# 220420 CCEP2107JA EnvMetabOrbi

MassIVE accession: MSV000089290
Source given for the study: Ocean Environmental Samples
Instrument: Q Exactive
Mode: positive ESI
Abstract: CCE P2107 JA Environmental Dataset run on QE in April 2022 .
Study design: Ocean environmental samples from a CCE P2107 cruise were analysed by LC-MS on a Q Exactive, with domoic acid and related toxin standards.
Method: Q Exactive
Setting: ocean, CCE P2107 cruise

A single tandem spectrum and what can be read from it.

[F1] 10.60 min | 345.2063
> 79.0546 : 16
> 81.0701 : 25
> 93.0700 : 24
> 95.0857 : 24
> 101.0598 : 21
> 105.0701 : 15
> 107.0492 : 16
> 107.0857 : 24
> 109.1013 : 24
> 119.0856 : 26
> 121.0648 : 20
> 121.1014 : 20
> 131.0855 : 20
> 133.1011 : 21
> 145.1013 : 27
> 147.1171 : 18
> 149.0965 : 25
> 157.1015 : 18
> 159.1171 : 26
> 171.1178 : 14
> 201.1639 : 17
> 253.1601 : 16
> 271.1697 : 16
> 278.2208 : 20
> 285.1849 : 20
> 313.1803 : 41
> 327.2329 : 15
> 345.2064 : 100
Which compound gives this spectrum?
The ion is C21H29O4+.
Peaks:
  79.0546 = C6H7+
  81.0701 = C6H9+
  93.0700 = C7H9+
  95.0857 = C7H11+
  101.0598 = C5H9O2+
  105.0701 = C8H9+
  107.0492 = C7H7O+
  107.0857 = C8H11+
  109.1013 = C8H13+
  119.0856 = C9H11+
  121.0648 = C8H9O+
  121.1014 = C9H13+
  131.0855 = C10H11+
  133.1011 = C10H13+
  145.1013 = C11H13+
  147.1171 = C11H15+
  149.0965 = C10H13O+
  157.1015 = C12H13+
  159.1171 = C12H15+
  171.1178 = C13H15+
  201.1639 = C15H21+
  271.1697 = C18H23O2+ (loss of C3H6O2)
  285.1849 = C19H25O2+ (loss of C2H4O2)
  313.1803 = C20H25O3+ (loss of CH4O)
  345.2064 = C21H29O4+ precursor
